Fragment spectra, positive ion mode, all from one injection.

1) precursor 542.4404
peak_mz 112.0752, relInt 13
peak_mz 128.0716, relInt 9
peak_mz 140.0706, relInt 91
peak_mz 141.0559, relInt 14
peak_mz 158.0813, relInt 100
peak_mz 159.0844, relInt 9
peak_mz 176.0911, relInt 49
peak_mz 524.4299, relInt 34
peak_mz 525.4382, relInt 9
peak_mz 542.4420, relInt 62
Best formula C31H59NO6 as [M+H]+; not identified further. RT = 8.5 min.
Assigned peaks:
- 542.4420 = C31H60NO6+ (precursor)
- 524.4299 = C31H58NO5+ loss of H2O
- 176.0911 = C7H14NO4+
- 158.0813 = C7H12NO3+
- 140.0706 = C7H10NO2+
- 112.0752 = C6H10NO+

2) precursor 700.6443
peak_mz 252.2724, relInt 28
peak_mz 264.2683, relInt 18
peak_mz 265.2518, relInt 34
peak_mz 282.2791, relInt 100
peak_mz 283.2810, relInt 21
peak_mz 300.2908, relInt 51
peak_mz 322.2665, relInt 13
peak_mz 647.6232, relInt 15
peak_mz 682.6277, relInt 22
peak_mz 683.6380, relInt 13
Composition C42H86NO6+; not identified further. Confidence 0.99. RT = 11.5 min.
Assigned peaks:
- 322.2665 = C24H34+•
- 300.2908 = C18H38NO2+
- 282.2791 = C18H36NO+
- 265.2518 = C18H33O+
- 264.2683 = C18H34N+

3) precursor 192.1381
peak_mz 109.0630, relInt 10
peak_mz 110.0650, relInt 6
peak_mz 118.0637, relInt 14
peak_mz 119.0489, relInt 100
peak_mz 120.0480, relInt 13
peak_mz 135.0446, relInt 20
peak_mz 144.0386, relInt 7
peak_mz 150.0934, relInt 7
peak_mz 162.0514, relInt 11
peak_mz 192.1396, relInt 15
Composition C12H18NO+; not identified further. Class: Benzene and substituted derivatives. Confidence 1.00. RT = 4.4 min.
Assigned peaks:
- 192.1396 = C12H18NO+ (precursor)
- 119.0489 = C8H7O+ loss of C4H11N

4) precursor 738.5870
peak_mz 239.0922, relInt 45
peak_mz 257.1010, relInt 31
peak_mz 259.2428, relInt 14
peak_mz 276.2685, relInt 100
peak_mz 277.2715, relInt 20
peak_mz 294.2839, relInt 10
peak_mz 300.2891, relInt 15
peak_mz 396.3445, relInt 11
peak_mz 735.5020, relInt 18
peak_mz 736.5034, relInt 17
C43H80NO8+; most likely C43H79NO8 as [M+H]+. No structure assigned. Confidence 0.93. RT = 9.3 min.
Assigned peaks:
- 300.2891 = C18H38NO2+
- 276.2685 = C19H34N+
- 259.2428 = C19H31+
- 257.1010 = C12H17O6+
- 239.0922 = C12H15O5+

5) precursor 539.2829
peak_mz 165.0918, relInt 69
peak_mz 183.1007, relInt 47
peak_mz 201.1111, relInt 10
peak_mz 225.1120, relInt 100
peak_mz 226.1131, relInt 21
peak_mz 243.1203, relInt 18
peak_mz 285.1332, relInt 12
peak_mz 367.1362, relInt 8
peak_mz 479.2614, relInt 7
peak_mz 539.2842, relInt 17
C26H44NaO10+; most likely C26H44O10 as [M+Na]+. No structure assigned. Confidence 0.95. RT = 6.5 min.
Assigned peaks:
- 539.2842 = C26H44NaO10+ (precursor)
- 479.2614 = C24H40NaO8+ loss of C2H4O2
- 367.1362 = C16H24NaO8+ loss of C10H20O2
- 285.1332 = C14H21O6+
- 243.1203 = C10H20NaO5+
- 225.1120 = C12H17O4+
- 201.1111 = C10H17O4+
- 183.1007 = C10H15O3+
- 165.0918 = C10H13O2+

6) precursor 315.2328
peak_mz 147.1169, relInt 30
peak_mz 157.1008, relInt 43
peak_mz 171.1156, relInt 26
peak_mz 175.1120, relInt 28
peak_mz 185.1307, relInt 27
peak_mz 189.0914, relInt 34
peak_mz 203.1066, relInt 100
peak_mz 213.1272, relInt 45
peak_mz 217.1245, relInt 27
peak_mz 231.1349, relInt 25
Composition C21H31O2+; not identified further. Confidence 0.99. RT = 3.8 min.
Assigned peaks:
- 213.1272 = C15H17O+ loss of C6H14O
- 203.1066 = C13H15O2+ loss of C8H16
- 189.0914 = C12H13O2+ loss of C9H18
- 175.1120 = C12H15O+ loss of C9H16O
- 157.1008 = C12H13+ loss of C9H18O2
- 147.1169 = C11H15+ loss of C10H16O2

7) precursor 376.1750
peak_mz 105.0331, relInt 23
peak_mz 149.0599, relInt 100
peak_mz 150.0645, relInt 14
Best structure, with high confidence: Triethylene glycol dibenzoate, O=C(OCCOCCOCCOC(=O)c1ccccc1)c1ccccc1 (C20H22O6, [M+NH4]+). Confidence 0.97. RT = 5.6 min.
Assigned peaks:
- 149.0599 = C9H9O2+
- 105.0331 = C7H5O+ benzoyl
Structure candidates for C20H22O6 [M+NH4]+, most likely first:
- Triethylene glycol dibenzoate, O=C(OCCOCCOCCOC(=O)c1ccccc1)c1ccccc1: 0.97
- none of these: 0.03

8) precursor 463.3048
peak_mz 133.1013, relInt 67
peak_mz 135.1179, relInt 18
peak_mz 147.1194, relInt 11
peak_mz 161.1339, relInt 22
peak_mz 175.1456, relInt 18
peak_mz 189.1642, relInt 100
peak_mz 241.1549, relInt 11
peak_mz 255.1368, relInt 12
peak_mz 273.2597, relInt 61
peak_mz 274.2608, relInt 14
Composition C27H43O6+; not identified further. Confidence 0.96. RT = 5.3 min.
Assigned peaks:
- 189.1642 = C14H21+
- 133.1013 = C10H13+
Structure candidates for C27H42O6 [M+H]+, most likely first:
- CC(=O)OCC1(C(=O)O)CCC2(C)C(CCC3C4(C)CCC(O)C(C)(C)C4CCC32C)C1=O: 0.10
- COC(=O)CCC(=O)OCC12CCC(C)C(C)(CCC(C)=CCOC(C)=O)C1CCC=C2C: 0.04
- none of these: 0.86

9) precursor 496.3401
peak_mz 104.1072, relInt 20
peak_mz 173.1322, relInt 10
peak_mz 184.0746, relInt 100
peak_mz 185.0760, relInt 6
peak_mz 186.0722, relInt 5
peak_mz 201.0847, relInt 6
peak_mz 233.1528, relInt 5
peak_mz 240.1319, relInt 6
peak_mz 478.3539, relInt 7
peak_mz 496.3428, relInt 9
Fragments are those of a lysophosphatidylcholine. Mass fits LPC 16:0, C24H50NO7P, as [M+H]+. RT = 6.0 min.
Assigned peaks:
- 496.3428 = C24H51NO7P+ (precursor)
- 233.1528 = C15H21O2+
- 184.0746 = C12H10NO+
- 173.1322 = C13H17+
- 104.1072 = C5H14NO+

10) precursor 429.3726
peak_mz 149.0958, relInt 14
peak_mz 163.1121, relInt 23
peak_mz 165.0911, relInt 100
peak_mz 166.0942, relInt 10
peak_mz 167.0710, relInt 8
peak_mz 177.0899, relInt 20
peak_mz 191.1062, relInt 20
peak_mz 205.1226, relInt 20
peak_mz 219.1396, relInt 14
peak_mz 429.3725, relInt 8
Composition C29H49O2+; not identified further. Confidence 0.98. RT = 9.1 min.
Assigned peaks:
- 429.3725 = C29H49O2+ (precursor)
- 205.1226 = C13H17O2+
- 191.1062 = C12H15O2+
- 177.0899 = C11H13O2+
- 165.0911 = C10H13O2+
- 163.1121 = C11H15O+
- 149.0958 = C10H13O+

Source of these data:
Sample origin: Atta texana
MS platform: maXis
Setting: fungus garden layer D
Extract: dichloromethane-methanol (2:1)
Material: fungus garden
Method: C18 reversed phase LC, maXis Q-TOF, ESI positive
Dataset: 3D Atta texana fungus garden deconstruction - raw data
